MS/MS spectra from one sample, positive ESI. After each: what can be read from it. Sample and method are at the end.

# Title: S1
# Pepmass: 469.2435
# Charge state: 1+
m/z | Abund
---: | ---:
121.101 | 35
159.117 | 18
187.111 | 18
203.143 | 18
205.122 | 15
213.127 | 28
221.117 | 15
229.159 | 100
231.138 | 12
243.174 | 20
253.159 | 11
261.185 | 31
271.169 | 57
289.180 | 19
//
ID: Composition C24H37O9+; not identified further. RT 10.9 min.
Peaks:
- m/z 121.101 C9H13+
- m/z 159.117 C12H15+
- m/z 187.111 C13H15O+
- m/z 203.143 C14H19O+
- m/z 205.122 C13H17O2+
- m/z 213.127 C15H17O+
- m/z 221.117 C13H17O3+
- m/z 229.159 C16H21O+
- m/z 231.138 C15H19O2+
- m/z 243.174 C17H23O+
- m/z 253.159 C18H21O+
- m/z 261.185 C17H25O2+
- m/z 271.169 C18H23O2+ loss of C6H14O7
- m/z 289.180 C18H25O3+ loss of C6H12O6

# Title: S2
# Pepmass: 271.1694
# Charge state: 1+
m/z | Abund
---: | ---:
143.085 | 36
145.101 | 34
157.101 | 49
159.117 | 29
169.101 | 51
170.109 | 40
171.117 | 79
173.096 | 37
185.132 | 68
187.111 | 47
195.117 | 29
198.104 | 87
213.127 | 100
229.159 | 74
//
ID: Composition C18H23O2+; not identified further. RT 10.9 min.
Peaks:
- m/z 143.085 C11H11+ loss of C7H12O2
- m/z 145.101 C11H13+ loss of C7H10O2
- m/z 157.101 C12H13+ loss of C6H10O2
- m/z 159.117 C12H15+ loss of C6H8O2
- m/z 169.101 C13H13+ loss of C5H10O2
- m/z 170.109 C13H14+•
- m/z 171.117 C13H15+ loss of C5H8O2
- m/z 173.096 C12H13O+ loss of C6H10O
- m/z 185.132 C14H17+ loss of C4H6O2
- m/z 187.111 C13H15O+ loss of C5H8O
- m/z 195.117 C15H15+ loss of C3H8O2
- m/z 198.104 C14H14O+•
- m/z 213.127 C15H17O+ loss of C3H6O
- m/z 229.159 C16H21O+ loss of C2H2O

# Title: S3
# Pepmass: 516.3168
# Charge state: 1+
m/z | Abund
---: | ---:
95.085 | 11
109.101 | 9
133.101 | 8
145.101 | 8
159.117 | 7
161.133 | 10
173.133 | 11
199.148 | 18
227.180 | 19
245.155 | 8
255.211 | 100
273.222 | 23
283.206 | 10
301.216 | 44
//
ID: C26H46NO9+; most likely C26H42O9 as [M+NH4]+. No structure assigned. RT 11.0 min.
Peaks:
- m/z 95.085 C7H11+
- m/z 109.101 C8H13+
- m/z 133.101 C10H13+
- m/z 145.101 C11H13+
- m/z 159.117 C12H15+
- m/z 161.133 C12H17+
- m/z 199.148 C15H19+
- m/z 255.211 C19H27+
- m/z 283.206 C20H27O+

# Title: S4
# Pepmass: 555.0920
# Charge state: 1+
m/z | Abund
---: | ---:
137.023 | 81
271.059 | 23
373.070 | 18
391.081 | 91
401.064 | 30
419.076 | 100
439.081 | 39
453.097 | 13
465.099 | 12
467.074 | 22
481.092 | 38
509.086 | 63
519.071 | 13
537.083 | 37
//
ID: C30H19O11+; most likely C30H18O11 as [M+H]+. No structure assigned. RT 11.0 min.
Peaks:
- m/z 137.023 C7H5O3+
- m/z 271.059 C15H11O5+
- m/z 373.070 C22H13O6+ loss of C8H6O5
- m/z 391.081 C22H15O7+ loss of C8H4O4
- m/z 401.064 C23H13O7+ loss of C7H6O4
- m/z 419.076 C23H15O8+ loss of C7H4O3
- m/z 439.081 C26H15O7+ loss of C4H4O4
- m/z 467.074 C27H15O8+ loss of C3H4O3
- m/z 509.086 C29H17O9+ loss of CH2O2

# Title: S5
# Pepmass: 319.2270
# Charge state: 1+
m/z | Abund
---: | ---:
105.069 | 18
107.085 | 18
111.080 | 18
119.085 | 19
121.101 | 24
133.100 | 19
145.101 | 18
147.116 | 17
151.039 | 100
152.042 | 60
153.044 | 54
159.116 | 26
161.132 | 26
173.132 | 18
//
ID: Composition C20H31O3+; not identified further. RT 11.0 min.
Peaks:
- m/z 105.069 C8H9+
- m/z 107.085 C8H11+
- m/z 111.080 C7H11O+
- m/z 119.085 C9H11+
- m/z 121.101 C9H13+ loss of C11H18O3
- m/z 133.100 C10H13+ loss of C10H18O3
- m/z 145.101 C11H13+ loss of C9H18O3
- m/z 147.116 C11H15+ loss of C9H16O3
- m/z 151.039 C8H7O3+ loss of C12H24
- m/z 159.116 C12H15+ loss of C8H16O3
- m/z 161.132 C12H17+ loss of C8H14O3
- m/z 173.132 C13H17+ loss of C7H14O3

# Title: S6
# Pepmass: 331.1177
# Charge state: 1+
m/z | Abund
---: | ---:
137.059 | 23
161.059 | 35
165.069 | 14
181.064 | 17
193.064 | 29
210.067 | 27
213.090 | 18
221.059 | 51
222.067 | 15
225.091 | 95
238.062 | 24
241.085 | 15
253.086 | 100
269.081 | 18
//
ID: C18H19O6+; most likely C18H18O6 as [M+H]+. No structure assigned. RT 11.1 min.
Peaks:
- m/z 137.059 C8H9O2+ loss of C10H10O4
- m/z 161.059 C10H9O2+ loss of C8H10O4
- m/z 165.069 C13H9+ loss of C5H10O6
- m/z 181.064 C13H9O+ loss of C5H10O5
- m/z 193.064 C14H9O+ loss of C4H10O5
- m/z 210.067 C14H10O2+•
- m/z 213.090 C14H13O2+ loss of C4H6O4
- m/z 221.059 C15H9O2+ loss of C3H10O4
- m/z 222.067 C15H10O2+•
- m/z 225.091 C15H13O2+ loss of C3H6O4
- m/z 238.062 C15H10O3+•
- m/z 241.085 C15H13O3+ loss of C3H6O3
- m/z 253.086 C16H13O3+ loss of C2H6O3
- m/z 269.081 C16H13O4+ loss of C2H6O2
Chance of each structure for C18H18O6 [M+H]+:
- Ficusal, COc1cc(C2Oc3c(OC)cc(C=O)cc3C2CO)ccc1O, p=0.34
- COc1cc(O)cc(C2Oc3c(OC)cc(C=O)cc3C2CO)c1, p=0.05
- 3,4-bis(4-hydroxy-3-methoxyphenyl)oxolan-2-one, COc1cc(C2COC(=O)C2c2ccc(O)c(OC)c2)ccc1O, p=0.05
- something else, p=0.56

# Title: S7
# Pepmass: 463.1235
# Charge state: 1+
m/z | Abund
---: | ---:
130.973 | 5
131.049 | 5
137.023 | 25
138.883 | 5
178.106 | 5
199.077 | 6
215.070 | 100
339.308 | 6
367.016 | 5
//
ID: Composition C22H23O11+; not identified further. RT 11.1 min.
Peaks:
- m/z 131.049 C9H7O+
- m/z 137.023 C7H5O3+
- m/z 215.070 C13H11O3+

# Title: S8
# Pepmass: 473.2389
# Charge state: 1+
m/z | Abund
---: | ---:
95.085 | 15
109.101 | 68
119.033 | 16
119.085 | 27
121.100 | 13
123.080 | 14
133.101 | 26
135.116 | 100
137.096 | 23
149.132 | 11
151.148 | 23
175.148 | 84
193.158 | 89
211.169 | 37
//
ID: Composition C23H37O10+; not identified further. Class: Fatty Acyls. RT 11.2 min.
Peaks:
- m/z 95.085 C7H11+
- m/z 109.101 C8H13+
- m/z 119.033 C4H7O4+
- m/z 119.085 C9H11+
- m/z 121.100 C9H13+
- m/z 123.080 C8H11O+
- m/z 133.101 C10H13+
- m/z 135.116 C10H15+
- m/z 137.096 C9H13O+
- m/z 149.132 C11H17+
- m/z 151.148 C11H19+
- m/z 175.148 C13H19+
- m/z 193.158 C13H21O+
- m/z 211.169 C13H23O2+

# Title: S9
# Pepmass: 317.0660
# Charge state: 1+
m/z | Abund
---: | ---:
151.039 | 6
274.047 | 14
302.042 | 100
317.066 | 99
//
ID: Composition C16H13O7+; not identified further. Class: Flavonoids. RT 11.2 min.
Peaks:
- m/z 151.039 C8H7O3+ loss of C8H6O4
- m/z 274.047 C14H10O6+•
- m/z 302.042 C15H10O7+•
- m/z 317.066 C16H13O7+ (precursor)

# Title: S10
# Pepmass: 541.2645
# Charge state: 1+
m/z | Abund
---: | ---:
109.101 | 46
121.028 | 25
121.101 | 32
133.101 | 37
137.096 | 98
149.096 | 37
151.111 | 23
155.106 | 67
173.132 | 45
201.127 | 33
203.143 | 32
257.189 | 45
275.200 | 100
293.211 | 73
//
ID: Composition C27H41O11+; not identified further. RT 11.2 min.
Peaks:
- m/z 109.101 C8H13+
- m/z 121.028 C7H5O2+
- m/z 121.101 C9H13+
- m/z 133.101 C10H13+
- m/z 137.096 C9H13O+
- m/z 149.096 C10H13O+
- m/z 151.111 C10H15O+
- m/z 155.106 C9H15O2+
- m/z 173.132 C13H17+
- m/z 201.127 C14H17O+
- m/z 203.143 C14H19O+
- m/z 257.189 C18H25O+
- m/z 275.200 C18H27O2+
- m/z 293.211 C18H29O3+

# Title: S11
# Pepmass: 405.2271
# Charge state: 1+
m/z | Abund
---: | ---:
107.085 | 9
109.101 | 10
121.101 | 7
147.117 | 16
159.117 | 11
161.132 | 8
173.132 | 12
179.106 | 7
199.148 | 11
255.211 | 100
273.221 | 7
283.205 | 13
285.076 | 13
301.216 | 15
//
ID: Composition C23H33O6+; not identified further. Class: Prenol lipids. RT 11.2 min.
Peaks:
- m/z 107.085 C8H11+
- m/z 109.101 C8H13+
- m/z 121.101 C9H13+
- m/z 147.117 C11H15+
- m/z 159.117 C12H15+
- m/z 161.132 C12H17+
- m/z 173.132 C13H17+
- m/z 179.106 C11H15O2+
- m/z 199.148 C15H19+
- m/z 255.211 C19H27+ loss of C4H6O6
- m/z 273.221 C19H29O+ loss of C4H4O5
- m/z 283.205 C20H27O+ loss of C3H6O5

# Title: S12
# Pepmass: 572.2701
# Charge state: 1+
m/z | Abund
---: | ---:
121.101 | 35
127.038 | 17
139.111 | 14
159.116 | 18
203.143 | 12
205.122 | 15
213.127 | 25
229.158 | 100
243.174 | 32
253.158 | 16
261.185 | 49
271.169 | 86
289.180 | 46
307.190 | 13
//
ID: C27H42NO12+; most likely C27H38O12 as [M+NH4]+. No structure assigned. RT 11.3 min.
Peaks:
- m/z 121.101 C9H13+
- m/z 127.038 C6H7O3+
- m/z 139.111 C9H15O+
- m/z 159.116 C12H15+
- m/z 203.143 C14H19O+
- m/z 205.122 C13H17O2+
- m/z 213.127 C15H17O+
- m/z 229.158 C16H21O+
- m/z 243.174 C17H23O+
- m/z 253.158 C18H21O+
- m/z 261.185 C17H25O2+
- m/z 271.169 C18H23O2+
- m/z 289.180 C18H25O3+
- m/z 307.190 C18H27O4+

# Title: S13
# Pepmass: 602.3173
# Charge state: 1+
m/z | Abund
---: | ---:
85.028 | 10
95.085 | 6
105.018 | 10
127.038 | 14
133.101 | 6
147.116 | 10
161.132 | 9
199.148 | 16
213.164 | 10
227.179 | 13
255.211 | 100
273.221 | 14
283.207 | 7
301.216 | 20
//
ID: C29H48NO12+; most likely C29H44O12 as [M+NH4]+. No structure assigned. RT 11.3 min.
Peaks:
- m/z 85.028 C4H5O2+
- m/z 95.085 C7H11+
- m/z 105.018 C3H5O4+
- m/z 127.038 C6H7O3+
- m/z 133.101 C10H13+
- m/z 147.116 C11H15+
- m/z 161.132 C12H17+
- m/z 199.148 C15H19+
- m/z 213.164 C16H21+
- m/z 227.179 C17H23+
- m/z 255.211 C19H27+
- m/z 273.221 C19H29O+

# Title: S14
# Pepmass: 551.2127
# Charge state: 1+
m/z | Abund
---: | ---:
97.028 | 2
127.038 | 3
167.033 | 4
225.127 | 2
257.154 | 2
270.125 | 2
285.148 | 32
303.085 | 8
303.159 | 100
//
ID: Composition C27H35O12+; not identified further. RT 11.3 min.
Peaks:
- m/z 167.033 C8H7O4+
- m/z 285.148 C18H21O3+
- m/z 303.085 C16H15O6+
- m/z 303.159 C18H23O4+

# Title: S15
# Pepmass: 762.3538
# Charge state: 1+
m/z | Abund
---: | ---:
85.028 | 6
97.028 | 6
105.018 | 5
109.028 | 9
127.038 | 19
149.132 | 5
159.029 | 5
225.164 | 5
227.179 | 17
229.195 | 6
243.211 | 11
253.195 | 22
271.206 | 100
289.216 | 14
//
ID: C35H56NO17+; most likely C35H52O17 as [M+NH4]+. No structure assigned. Class: Prenol lipids. RT 11.3 min.
Peaks:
- m/z 85.028 C4H5O2+
- m/z 97.028 C5H5O2+
- m/z 105.018 C3H5O4+
- m/z 109.028 C6H5O2+
- m/z 127.038 C6H7O3+
- m/z 149.132 C11H17+
- m/z 159.029 C6H7O5+
- m/z 225.164 C17H21+
- m/z 227.179 C17H23+
- m/z 229.195 C17H25+
- m/z 243.211 C18H27+
- m/z 253.195 C19H25+
- m/z 271.206 C19H27O+
- m/z 289.216 C19H29O2+

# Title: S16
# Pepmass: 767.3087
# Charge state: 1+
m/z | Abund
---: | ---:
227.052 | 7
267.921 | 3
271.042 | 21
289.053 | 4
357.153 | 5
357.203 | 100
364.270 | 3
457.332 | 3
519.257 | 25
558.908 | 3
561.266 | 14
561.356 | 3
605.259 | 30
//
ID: C35H52NaO17+; most likely C35H52O17 as [M+Na]+. No structure assigned. Class: Prenol lipids. RT 11.3 min.
Peaks:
- m/z 227.052 C8H12NaO6+
- m/z 271.042 C9H12NaO8+
- m/z 289.053 C9H14NaO9+
- m/z 357.153 C17H25O8+
- m/z 357.203 C20H30NaO4+
- m/z 519.257 C28H39O9+

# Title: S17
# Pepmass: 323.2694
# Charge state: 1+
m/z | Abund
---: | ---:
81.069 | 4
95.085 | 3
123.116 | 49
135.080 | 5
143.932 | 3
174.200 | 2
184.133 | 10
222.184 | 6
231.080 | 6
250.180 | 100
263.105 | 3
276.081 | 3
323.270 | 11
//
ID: C19H35N2O2+; most likely C19H34N2O2 as [M+H]+. No structure assigned. RT 11.4 min.
Peaks:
- m/z 123.116 C9H15+
- m/z 135.080 C9H11O+ loss of C10H24N2O
- m/z 184.133 C10H18NO2+ loss of C9H17N
- m/z 222.184 C14H24NO+ loss of C5H11NO
- m/z 250.180 C15H24NO2+ loss of C4H11N
- m/z 323.270 C19H35N2O2+ (precursor)
Chance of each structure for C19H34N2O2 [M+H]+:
- CCC(C)Cc1c(C)c(O)n(C2CC(C)(C)NC(C)(C)C2)c1O, p=0.26
- CCCCCCC1CC(=O)N(C2CC(C)(C)NC(C)(C)C2)C1=O (in silico), p=0.13
- CCC(C)C1C(=O)N(C2CC(C)(C)NC(C)(C)C2)C(=O)C1(C)C, p=0.04
- something else, p=0.57

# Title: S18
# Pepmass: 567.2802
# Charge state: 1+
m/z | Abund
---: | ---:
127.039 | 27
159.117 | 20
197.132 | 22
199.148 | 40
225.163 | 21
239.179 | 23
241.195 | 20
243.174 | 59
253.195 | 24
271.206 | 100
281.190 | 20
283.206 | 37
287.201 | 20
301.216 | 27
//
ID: Composition C29H43O11+; not identified further. RT 11.4 min.
Peaks:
- m/z 127.039 C6H7O3+
- m/z 159.117 C12H15+
- m/z 197.132 C15H17+
- m/z 199.148 C15H19+
- m/z 225.163 C17H21+
- m/z 239.179 C18H23+
- m/z 241.195 C18H25+
- m/z 243.174 C17H23O+
- m/z 253.195 C19H25+
- m/z 271.206 C19H27O+
- m/z 281.190 C20H25O+
- m/z 283.206 C20H27O+

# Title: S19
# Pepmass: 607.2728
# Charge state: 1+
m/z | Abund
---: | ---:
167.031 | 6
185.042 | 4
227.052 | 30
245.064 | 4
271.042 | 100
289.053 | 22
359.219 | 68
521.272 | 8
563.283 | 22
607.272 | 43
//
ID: C29H44NaO12+; most likely C29H44O12 as [M+Na]+. No structure assigned. Class: Prenol lipids. RT 11.4 min.
Peaks:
- m/z 167.031 C6H8NaO4+
- m/z 227.052 C8H12NaO6+
- m/z 271.042 C9H12NaO8+
- m/z 289.053 C9H14NaO9+
- m/z 521.272 C28H41O9+ loss of CH3NaO3
- m/z 607.272 C29H44NaO12+ (precursor)

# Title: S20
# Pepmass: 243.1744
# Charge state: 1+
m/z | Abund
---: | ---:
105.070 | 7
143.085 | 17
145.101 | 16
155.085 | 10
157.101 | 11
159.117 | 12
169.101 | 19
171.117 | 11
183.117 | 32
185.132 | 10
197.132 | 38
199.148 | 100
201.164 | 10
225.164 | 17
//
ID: Composition C17H23O+; not identified further. RT 11.4 min.
Peaks:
- m/z 105.070 C8H9+ loss of C9H14O
- m/z 143.085 C11H11+ loss of C6H12O
- m/z 145.101 C11H13+ loss of C6H10O
- m/z 155.085 C12H11+ loss of C5H12O
- m/z 157.101 C12H13+ loss of C5H10O
- m/z 159.117 C12H15+ loss of C5H8O
- m/z 169.101 C13H13+ loss of C4H10O
- m/z 171.117 C13H15+ loss of C4H8O
- m/z 183.117 C14H15+ loss of C3H8O
- m/z 185.132 C14H17+ loss of C3H6O
- m/z 197.132 C15H17+ loss of C2H6O
- m/z 199.148 C15H19+ loss of C2H4O
- m/z 201.164 C15H21+ loss of C2H2O

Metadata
Organism or sample type: Sorghum bicolor
MS platform: Orbitrap Fusion
Sample: material: root; method: HSS T3 reversed-phase LC, positive ESI, Orbitrap Fusion; strain: accession PI29
Data set: Sorghum Root Metabolomics
Tags: Sorghum, root, plant
